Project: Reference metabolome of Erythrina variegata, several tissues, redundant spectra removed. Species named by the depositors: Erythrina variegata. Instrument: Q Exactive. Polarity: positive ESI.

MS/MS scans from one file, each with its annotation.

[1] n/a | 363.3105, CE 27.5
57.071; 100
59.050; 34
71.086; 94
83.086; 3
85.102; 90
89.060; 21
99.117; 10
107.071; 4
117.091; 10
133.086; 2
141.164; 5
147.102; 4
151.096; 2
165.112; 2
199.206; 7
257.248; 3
Likely formula C20H42O5 ([M+H]+, ion C20H43O5+). Class: Organooxygen compounds.
Peak formulas, by exact mass: 57.071: C4H9+; 59.050: C3H7O+; 71.086: C5H11+; 85.102: C6H13+; 99.117: C7H15+; 107.071: C4H11O3+; 117.091: C6H13O2+; 141.164: C10H21+; 199.206: C13H27O+
Candidates for C20H42O5 [M+H]+, with the chance of each: 15% CCCCCCCCCCOCC(C)OCC(C)OCCOCCO (in silico); 85% none of these

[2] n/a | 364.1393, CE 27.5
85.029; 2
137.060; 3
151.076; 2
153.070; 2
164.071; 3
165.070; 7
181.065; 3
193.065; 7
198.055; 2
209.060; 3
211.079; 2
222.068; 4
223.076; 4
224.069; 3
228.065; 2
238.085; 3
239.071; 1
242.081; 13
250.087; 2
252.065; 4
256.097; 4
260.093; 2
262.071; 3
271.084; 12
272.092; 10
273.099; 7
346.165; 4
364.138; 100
Level 4: C18H21NO7 | [M+H]+.
Peak formulas, by exact mass: 85.029: C4H5O2+; 137.060: C8H9O2+; 151.076: C9H11O2+; 153.070: C12H9+; 164.071: C9H10NO2+; 165.070: C13H9+; 181.065: C13H9O+; 193.065: C14H9O+; 198.055: C12H8NO2+; 222.068: C15H10O2+•; 223.076: C15H11O2+; 224.069: C11H12O5+•; 228.065: C13H10NO3+; 238.085: C12H14O5+•; 239.071: C15H11O3+; 242.081: C14H12NO3+; 250.087: C16H12NO2+; 252.065: C15H10NO3+; 256.097: C15H14NO3+; 260.093: C14H14NO4+; 262.071: C13H12NO5+; 271.084: C15H13NO4+•; 272.092: C15H14NO4+ (loss of C3H8O3); 273.099: C15H15NO4+•; 364.138: C18H22NO7+ (precursor)

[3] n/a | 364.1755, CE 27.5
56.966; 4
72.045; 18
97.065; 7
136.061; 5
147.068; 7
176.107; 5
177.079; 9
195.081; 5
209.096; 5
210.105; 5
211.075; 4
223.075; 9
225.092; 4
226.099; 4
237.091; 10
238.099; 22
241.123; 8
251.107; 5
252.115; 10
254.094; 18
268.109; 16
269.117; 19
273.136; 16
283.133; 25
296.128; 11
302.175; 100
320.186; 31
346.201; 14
Ion formula probably C19H26NO6+.
Peak formulas, by exact mass: 72.045: C3H6NO+; 97.065: C6H9O+; 136.061: C4H10NO4+; 176.107: C11H14NO+; 195.081: C14H11O+; 237.091: C16H13O2+; 238.099: C16H14O2+•; 241.123: C16H17O2+; 251.107: C17H15O2+; 254.094: C16H14O3+•; 268.109: C17H16O3+•; 269.117: C17H17O3+ (loss of C2H9NO3); 273.136: C16H19NO3+•; 283.133: C18H19O3+ (loss of CH7NO3); 296.128: C18H18NO3+ (loss of CH8O3); 302.175: C18H24NO3+ (loss of CH2O3); 320.186: C18H26NO4+ (loss of CO2)

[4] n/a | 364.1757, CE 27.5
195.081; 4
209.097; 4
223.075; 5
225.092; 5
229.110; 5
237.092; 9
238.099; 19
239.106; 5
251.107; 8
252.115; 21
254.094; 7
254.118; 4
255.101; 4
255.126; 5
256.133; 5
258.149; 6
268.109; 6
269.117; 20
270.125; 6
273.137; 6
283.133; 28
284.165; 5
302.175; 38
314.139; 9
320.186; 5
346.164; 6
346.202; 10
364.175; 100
Ion formula probably C19H26NO6+.
Peak formulas, by exact mass: 195.081: C14H11O+; 229.110: C14H15NO2+•; 237.092: C16H13O2+; 238.099: C16H14O2+•; 239.106: C16H15O2+; 251.107: C17H15O2+; 252.115: C17H16O2+•; 254.094: C16H14O3+•; 255.101: C16H15O3+; 255.126: C16H17NO2+•; 256.133: C16H18NO2+; 258.149: C16H20NO2+; 268.109: C17H16O3+•; 269.117: C17H17O3+ (loss of C2H9NO3); 270.125: C17H18O3+•; 273.137: C16H19NO3+•; 283.133: C18H19O3+ (loss of CH7NO3); 284.165: C18H22NO2+ (loss of CH4O4); 302.175: C18H24NO3+ (loss of CH2O3); 314.139: C18H20NO4+ (loss of CH6O2); 320.186: C18H26NO4+ (loss of CO2); 346.164: C19H24NO5+ (loss of H2O); 364.175: C19H26NO6+ (precursor)

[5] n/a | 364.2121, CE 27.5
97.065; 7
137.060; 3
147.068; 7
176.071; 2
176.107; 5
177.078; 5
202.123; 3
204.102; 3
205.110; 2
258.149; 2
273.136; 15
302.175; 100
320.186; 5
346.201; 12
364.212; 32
The ion is C20H30NO5+.
Peak formulas, by exact mass: 97.065: C6H9O+; 176.107: C11H14NO+; 273.136: C16H19NO3+•; 302.175: C18H24NO3+ (loss of C2H6O2); 320.186: C18H26NO4+ (loss of C2H4O); 346.201: C20H28NO4+ (loss of H2O); 364.212: C20H30NO5+ (precursor)

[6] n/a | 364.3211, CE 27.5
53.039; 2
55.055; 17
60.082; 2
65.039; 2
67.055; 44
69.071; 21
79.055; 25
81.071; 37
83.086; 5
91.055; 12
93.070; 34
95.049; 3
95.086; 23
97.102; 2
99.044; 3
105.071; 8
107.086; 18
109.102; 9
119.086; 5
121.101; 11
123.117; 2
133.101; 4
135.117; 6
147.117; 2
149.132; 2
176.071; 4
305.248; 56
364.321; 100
Likely formula C23H42NO2 ([M]+, ion C23H42NO2+). Class: Organonitrogen compounds.
Peak formulas, by exact mass: 53.039: C4H5+; 55.055: C4H7+; 60.082: C3H10N+; 65.039: C5H5+; 67.055: C5H7+; 69.071: C5H9+; 79.055: C6H7+; 81.071: C6H9+; 83.086: C6H11+; 91.055: C7H7+; 93.070: C7H9+; 95.049: C6H7O+; 95.086: C7H11+; 99.044: C5H7O2+; 105.071: C8H9+; 107.086: C8H11+; 109.102: C8H13+; 119.086: C9H11+; 121.101: C9H13+; 123.117: C9H15+; 133.101: C10H13+; 135.117: C10H15+; 149.132: C11H17+; 305.248: C20H33O2+ (loss of C3H9N); 364.321: C23H42NO2+ (precursor)

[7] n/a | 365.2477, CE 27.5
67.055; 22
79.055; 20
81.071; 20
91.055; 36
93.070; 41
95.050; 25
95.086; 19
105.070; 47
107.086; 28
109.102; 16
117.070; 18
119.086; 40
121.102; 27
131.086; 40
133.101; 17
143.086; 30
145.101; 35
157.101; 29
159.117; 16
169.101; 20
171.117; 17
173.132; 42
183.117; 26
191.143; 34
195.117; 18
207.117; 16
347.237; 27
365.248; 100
The ion is C25H33O2+.
Peak formulas, by exact mass: 67.055: C5H7+; 79.055: C6H7+; 81.071: C6H9+; 91.055: C7H7+; 93.070: C7H9+; 95.050: C6H7O+; 95.086: C7H11+; 105.070: C8H9+; 107.086: C8H11+; 109.102: C8H13+; 117.070: C9H9+; 119.086: C9H11+; 121.102: C9H13+; 131.086: C10H11+; 133.101: C10H13+; 143.086: C11H11+; 145.101: C11H13+; 157.101: C12H13+; 159.117: C12H15+; 169.101: C13H13+; 171.117: C13H15+; 173.132: C13H17+; 183.117: C14H15+; 191.143: C13H19O+; 195.117: C15H15+; 207.117: C16H15+; 347.237: C25H31O+ (loss of H2O); 365.248: C25H33O2+ (precursor)

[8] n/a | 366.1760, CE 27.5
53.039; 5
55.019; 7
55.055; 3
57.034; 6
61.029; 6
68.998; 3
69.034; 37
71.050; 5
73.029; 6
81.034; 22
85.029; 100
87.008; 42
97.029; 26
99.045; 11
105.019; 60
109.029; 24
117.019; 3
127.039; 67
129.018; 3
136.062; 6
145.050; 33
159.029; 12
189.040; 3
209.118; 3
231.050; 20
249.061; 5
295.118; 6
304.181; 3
Likely formula C15H24O9 ([M+NH4]+, ion C15H28NO9+).
Peak formulas, by exact mass: 53.039: C4H5+; 55.019: C3H3O+; 57.034: C3H5O+; 61.029: C2H5O2+; 69.034: C4H5O+; 71.050: C4H7O+; 73.029: C3H5O2+; 81.034: C5H5O+; 85.029: C4H5O2+; 87.008: C3H3O3+; 97.029: C5H5O2+; 99.045: C5H7O2+; 105.019: C3H5O4+; 109.029: C6H5O2+; 127.039: C6H7O3+; 145.050: C6H9O4+; 159.029: C6H7O5+; 249.061: C9H13O8+; 295.118: C15H19O6+ (loss of H9NO3)
Candidates for C15H24O9 [M+NH4]+, with the chance of each: 43% CCC=CCCOC1OC(COC(=O)CC(=O)O)C(O)C(O)C1O; 57% none of these

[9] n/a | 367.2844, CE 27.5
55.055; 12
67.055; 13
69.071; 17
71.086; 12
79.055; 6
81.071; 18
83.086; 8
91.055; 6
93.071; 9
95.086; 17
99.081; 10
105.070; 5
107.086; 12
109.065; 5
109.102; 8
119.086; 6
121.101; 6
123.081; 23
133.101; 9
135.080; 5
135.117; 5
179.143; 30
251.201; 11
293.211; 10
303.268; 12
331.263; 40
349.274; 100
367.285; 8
Likely formula C22H38O4 ([M+H]+, ion C22H39O4+).
Peak formulas, by exact mass: 55.055: C4H7+; 67.055: C5H7+; 69.071: C5H9+; 71.086: C5H11+; 79.055: C6H7+; 81.071: C6H9+; 83.086: C6H11+; 91.055: C7H7+; 93.071: C7H9+; 95.086: C7H11+; 99.081: C6H11O+; 105.070: C8H9+; 107.086: C8H11+; 109.065: C7H9O+; 109.102: C8H13+; 119.086: C9H11+; 121.101: C9H13+; 123.081: C8H11O+; 133.101: C10H13+; 135.080: C9H11O+; 135.117: C10H15+; 179.143: C12H19O+; 251.201: C16H27O2+; 293.211: C18H29O3+ (loss of C4H10O); 303.268: C21H35O+ (loss of CH2O2 + H2O); 331.263: C22H35O2+ (loss of 2 H2O); 349.274: C22H37O3+ (loss of H2O); 367.285: C22H39O4+ (precursor)

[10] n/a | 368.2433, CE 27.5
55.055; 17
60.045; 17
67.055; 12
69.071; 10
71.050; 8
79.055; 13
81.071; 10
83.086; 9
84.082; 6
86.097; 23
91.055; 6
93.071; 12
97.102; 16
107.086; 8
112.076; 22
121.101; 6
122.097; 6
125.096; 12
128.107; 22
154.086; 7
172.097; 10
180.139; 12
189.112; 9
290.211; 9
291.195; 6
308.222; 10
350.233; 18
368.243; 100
The ion is C20H34NO5+.
Peak formulas, by exact mass: 55.055: C4H7+; 60.045: C2H6NO+; 67.055: C5H7+; 69.071: C5H9+; 71.050: C4H7O+; 79.055: C6H7+; 81.071: C6H9+; 83.086: C6H11+; 84.082: C5H10N+; 86.097: C5H12N+; 91.055: C7H7+; 93.071: C7H9+; 97.102: C7H13+; 107.086: C8H11+; 112.076: C6H10NO+; 121.101: C9H13+; 122.097: C8H12N+; 125.096: C8H13O+; 128.107: C7H14NO+; 154.086: C8H12NO2+; 172.097: C8H14NO3+; 180.139: C11H18NO+; 189.112: C9H17O4+; 290.211: C18H28NO2+ (loss of C2H6O3); 291.195: C18H27O3+ (loss of C2H7NO2); 308.222: C18H30NO3+ (loss of C2H4O2); 350.233: C20H32NO4+ (loss of H2O); 368.243: C20H34NO5+ (precursor)

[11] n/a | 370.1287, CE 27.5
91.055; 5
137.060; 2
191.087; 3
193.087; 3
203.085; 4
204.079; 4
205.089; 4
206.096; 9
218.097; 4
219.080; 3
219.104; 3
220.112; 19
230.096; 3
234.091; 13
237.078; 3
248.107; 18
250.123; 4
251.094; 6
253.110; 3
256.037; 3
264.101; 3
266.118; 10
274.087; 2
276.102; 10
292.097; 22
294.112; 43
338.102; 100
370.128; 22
Ion formula probably C20H20NO6+.
Peak formulas, by exact mass: 91.055: C7H7+; 203.085: C16H11+; 206.096: C15H12N+; 220.112: C16H14N+; 234.091: C16H12NO+; 248.107: C17H14NO+; 266.118: C17H16NO2+; 276.102: C18H14NO2+ (loss of C2H6O4); 292.097: C18H14NO3+ (loss of C2H6O3); 294.112: C18H16NO3+ (loss of C2H4O3); 338.102: C19H16NO5+ (loss of CH4O); 370.128: C20H20NO6+ (precursor)

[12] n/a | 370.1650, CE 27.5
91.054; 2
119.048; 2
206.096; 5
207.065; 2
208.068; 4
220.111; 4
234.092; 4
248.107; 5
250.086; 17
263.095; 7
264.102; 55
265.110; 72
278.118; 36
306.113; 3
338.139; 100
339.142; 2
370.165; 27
Ion formula probably C21H24NO5+.
Peak formulas, by exact mass: 206.096: C15H12N+; 234.092: C16H12NO+; 248.107: C17H14NO+; 250.086: C16H12NO2+; 264.102: C17H14NO2+; 265.110: C17H15NO2+•; 278.118: C18H16NO2+ (loss of C3H8O3); 338.139: C20H20NO4+ (loss of CH4O); 370.165: C21H24NO5+ (precursor)

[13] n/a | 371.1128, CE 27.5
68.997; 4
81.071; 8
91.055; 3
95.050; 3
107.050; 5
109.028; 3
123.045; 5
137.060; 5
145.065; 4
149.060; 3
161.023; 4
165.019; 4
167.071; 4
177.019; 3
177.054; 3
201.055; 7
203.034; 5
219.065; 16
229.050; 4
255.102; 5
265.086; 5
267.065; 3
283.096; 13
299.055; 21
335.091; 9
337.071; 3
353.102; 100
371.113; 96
The ion is C20H19O7+.
Peak formulas, by exact mass: 81.071: C6H9+; 107.050: C7H7O+; 123.045: C7H7O2+; 137.060: C8H9O2+; 165.019: C8H5O4+; 201.055: C12H9O3+; 203.034: C11H7O4+; 219.065: C12H11O4+; 255.102: C16H15O3+; 265.086: C17H13O3+; 283.096: C17H15O4+ (loss of C3H4O3); 299.055: C16H11O6+ (loss of C4H8O); 335.091: C20H15O5+ (loss of 2 H2O); 353.102: C20H17O6+ (loss of H2O); 371.113: C20H19O7+ (precursor)

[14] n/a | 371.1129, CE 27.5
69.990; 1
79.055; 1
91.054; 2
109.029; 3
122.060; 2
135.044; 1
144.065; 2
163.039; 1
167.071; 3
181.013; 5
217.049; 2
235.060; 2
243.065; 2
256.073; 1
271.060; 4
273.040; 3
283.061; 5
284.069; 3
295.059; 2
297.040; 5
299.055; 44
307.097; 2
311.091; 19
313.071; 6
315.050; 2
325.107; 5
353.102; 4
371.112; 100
The ion is C20H19O7+.
Peak formulas, by exact mass: 109.029: C6H5O2+; 167.071: C9H11O3+; 181.013: C8H5O5+; 217.049: C12H9O4+; 235.060: C12H11O5+; 243.065: C14H11O4+; 271.060: C15H11O5+; 273.040: C14H9O6+ (loss of C6H10O); 283.061: C16H11O5+ (loss of C4H8O2); 297.040: C16H9O6+ (loss of C4H10O); 299.055: C16H11O6+ (loss of C4H8O); 311.091: C18H15O5+ (loss of C2H4O2); 313.071: C17H13O6+ (loss of C3H6O); 315.050: C16H11O7+ (loss of C4H8); 325.107: C19H17O5+ (loss of CH2O2); 353.102: C20H17O6+ (loss of H2O); 371.112: C20H19O7+ (precursor)

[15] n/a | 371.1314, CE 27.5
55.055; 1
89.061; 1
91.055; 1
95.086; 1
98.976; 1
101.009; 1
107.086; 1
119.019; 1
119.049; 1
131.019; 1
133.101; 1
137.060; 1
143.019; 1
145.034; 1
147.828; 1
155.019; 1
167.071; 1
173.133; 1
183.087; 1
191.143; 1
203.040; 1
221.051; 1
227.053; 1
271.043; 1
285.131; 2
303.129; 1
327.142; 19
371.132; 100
Likely formula C15H24O9 ([M+Na]+, ion C15H24NaO9+). Class: Fatty Acyls.
Peak formulas, by exact mass: 133.101: C10H13+; 137.060: C8H9O2+; 143.019: C2H7O7+; 167.071: C9H11O3+; 191.143: C13H19O+; 271.043: C9H12NaO8+; 285.131: C12H22NaO6+ (loss of C3H2O3); 327.142: C14H24NaO7+ (loss of CO2); 371.132: C15H24NaO9+ (precursor)
Candidates for C15H24O9 [M+Na]+, with the chance of each: 45% CCC=CCCOC1OC(COC(=O)CC(=O)O)C(O)C(O)C1O; 55% none of these

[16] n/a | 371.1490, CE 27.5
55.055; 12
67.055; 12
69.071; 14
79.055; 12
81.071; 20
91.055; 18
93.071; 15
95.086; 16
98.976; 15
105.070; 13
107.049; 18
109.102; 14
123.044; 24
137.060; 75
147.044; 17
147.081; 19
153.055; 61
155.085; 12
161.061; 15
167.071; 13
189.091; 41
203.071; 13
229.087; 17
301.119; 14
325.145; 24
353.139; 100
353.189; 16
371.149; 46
The ion is C21H23O6+.
Peak formulas, by exact mass: 55.055: C4H7+; 67.055: C5H7+; 69.071: C5H9+; 79.055: C6H7+; 81.071: C6H9+; 91.055: C7H7+; 93.071: C7H9+; 95.086: C7H11+; 105.070: C8H9+; 107.049: C7H7O+; 109.102: C8H13+; 123.044: C7H7O2+; 137.060: C8H9O2+; 147.044: C9H7O2+; 147.081: C10H11O+; 153.055: C8H9O3+; 155.085: C12H11+; 161.061: C10H9O2+; 167.071: C9H11O3+; 189.091: C12H13O2+; 203.071: C12H11O3+; 229.087: C14H13O3+; 325.145: C20H21O4+ (loss of CH2O2); 353.139: C21H21O5+ (loss of H2O); 371.149: C21H23O6+ (precursor)

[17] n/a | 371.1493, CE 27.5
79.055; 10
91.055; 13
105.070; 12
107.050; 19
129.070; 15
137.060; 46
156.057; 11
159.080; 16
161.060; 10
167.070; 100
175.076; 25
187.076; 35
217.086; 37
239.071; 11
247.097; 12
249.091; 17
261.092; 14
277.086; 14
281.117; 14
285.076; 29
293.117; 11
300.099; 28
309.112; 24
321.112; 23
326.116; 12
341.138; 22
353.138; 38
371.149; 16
The ion is C21H23O6+.
Peak formulas, by exact mass: 79.055: C6H7+; 91.055: C7H7+; 105.070: C8H9+; 107.050: C7H7O+; 129.070: C10H9+; 137.060: C8H9O2+; 156.057: C11H8O+•; 159.080: C11H11O+; 161.060: C10H9O2+; 167.070: C9H11O3+; 175.076: C11H11O2+; 187.076: C12H11O2+; 217.086: C13H13O3+; 239.071: C15H11O3+; 247.097: C14H15O4+; 249.091: C17H13O2+; 261.092: C18H13O2+; 277.086: C18H13O3+ (loss of C3H10O3); 281.117: C18H17O3+ (loss of C3H6O3); 285.076: C16H13O5+ (loss of C5H10O); 293.117: C19H17O3+ (loss of C2H6O3); 300.099: C17H16O5+•; 309.112: C19H17O4+ (loss of C2H6O2); 321.112: C20H17O4+ (loss of CH6O2); 326.116: C19H18O5+•; 341.138: C20H21O5+ (loss of CH2O); 353.138: C21H21O5+ (loss of H2O); 371.149: C21H23O6+ (precursor)

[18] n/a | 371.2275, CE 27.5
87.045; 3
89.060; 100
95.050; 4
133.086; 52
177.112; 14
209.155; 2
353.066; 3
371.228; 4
Octaethylene glycol, OCCOCCOCCOCCOCCOCCOCCOCCO; C16H34O9, [M+H]+. No standard was run. Class: Organooxygen compounds.
Peak formulas, by exact mass: 89.060: C4H9O2+ (*CCOCCO); 95.050: C6H7O+; 133.086: C6H13O3+ (*CCOCCOCCO); 177.112: C8H17O4+ (*CCOCCOCCOCCO); 371.228: C16H35O9+ (precursor)
Candidates for C16H34O9 [M+H]+, with the chance of each: 91% Octaethylene glycol, OCCOCCOCCOCCOCCOCCOCCOCCO; 9% none of these

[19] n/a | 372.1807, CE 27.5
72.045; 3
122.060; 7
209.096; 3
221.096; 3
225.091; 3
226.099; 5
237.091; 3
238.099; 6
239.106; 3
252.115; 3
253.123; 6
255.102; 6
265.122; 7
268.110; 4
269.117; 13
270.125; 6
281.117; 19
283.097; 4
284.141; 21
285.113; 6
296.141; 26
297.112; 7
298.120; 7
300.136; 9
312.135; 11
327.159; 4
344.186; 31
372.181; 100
The ion is C21H26NO5+.
Peak formulas, by exact mass: 72.045: C3H6NO+; 122.060: C7H8NO+; 209.096: C15H13O+; 221.096: C16H13O+; 225.091: C15H13O2+; 226.099: C15H14O2+•; 237.091: C16H13O2+; 238.099: C16H14O2+•; 252.115: C17H16O2+•; 253.123: C17H17O2+; 255.102: C16H15O3+; 265.122: C18H17O2+; 268.110: C17H16O3+•; 269.117: C17H17O3+; 270.125: C17H18O3+•; 281.117: C18H17O3+ (loss of C3H9NO2); 283.097: C17H15O4+ (loss of C4H11NO); 284.141: C18H20O3+•; 285.113: C17H17O4+ (loss of C4H9NO); 296.141: C19H20O3+•; 297.112: C18H17O4+ (loss of C3H9NO); 298.120: C18H18O4+•; 300.136: C18H20O4+•; 327.159: C20H23O4+ (loss of CH3NO); 344.186: C20H26NO4+ (loss of CO); 372.181: C21H26NO5+ (precursor)

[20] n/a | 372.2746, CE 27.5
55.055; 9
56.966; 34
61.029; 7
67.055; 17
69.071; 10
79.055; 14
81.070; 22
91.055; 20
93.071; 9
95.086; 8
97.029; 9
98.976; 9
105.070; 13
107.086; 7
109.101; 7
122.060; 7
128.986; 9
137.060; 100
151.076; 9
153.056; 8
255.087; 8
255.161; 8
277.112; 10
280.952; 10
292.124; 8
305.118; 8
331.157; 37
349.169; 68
The ion is C20H38NO5+.
Peak formulas, by exact mass: 55.055: C4H7+; 67.055: C5H7+; 69.071: C5H9+; 79.055: C6H7+; 81.070: C6H9+; 91.055: C7H7+; 93.071: C7H9+; 95.086: C7H11+; 97.029: C5H5O2+; 105.070: C8H9+; 107.086: C8H11+; 109.101: C8H13+; 137.060: C8H9O2+; 151.076: C9H11O2+; 153.056: C8H9O3+
Candidates for C20H34O5 [M+NH4]+, with the chance of each: 9% PGD1, CCCCCC(O)C=CC1C(=O)CC(O)C1CCCCCCC(=O)O; 3% Prostaglandin H1, CCCCCC(O)C=CC1C2CC(OO2)C1CCCCCCC(=O)O; 88% none of these

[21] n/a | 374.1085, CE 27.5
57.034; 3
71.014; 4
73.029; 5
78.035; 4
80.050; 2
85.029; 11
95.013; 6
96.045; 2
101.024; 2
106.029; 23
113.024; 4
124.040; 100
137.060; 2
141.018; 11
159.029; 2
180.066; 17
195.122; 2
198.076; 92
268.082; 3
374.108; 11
The ion is C15H20NO10+. Class: Organooxygen compounds.
Peak formulas, by exact mass: 73.029: C3H5O2+; 85.029: C4H5O2+; 95.013: C5H3O2+; 106.029: C6H4NO+; 113.024: C5H5O3+; 124.040: C6H6NO2+; 141.018: C6H5O4+; 180.066: C9H10NO3+; 198.076: C9H12NO4+; 374.108: C15H20NO10+ (precursor)

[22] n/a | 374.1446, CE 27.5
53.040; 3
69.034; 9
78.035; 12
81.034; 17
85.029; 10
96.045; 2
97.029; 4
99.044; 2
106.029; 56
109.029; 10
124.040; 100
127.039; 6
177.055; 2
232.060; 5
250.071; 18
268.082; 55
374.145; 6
The ion is C16H24NO9+.
Peak formulas, by exact mass: 69.034: C4H5O+; 78.035: C5H4N+; 81.034: C5H5O+; 85.029: C4H5O2+; 97.029: C5H5O2+; 106.029: C6H4NO+; 109.029: C6H5O2+; 124.040: C6H6NO2+; 127.039: C6H7O3+; 268.082: C12H14NO6+; 374.145: C16H24NO9+ (precursor)
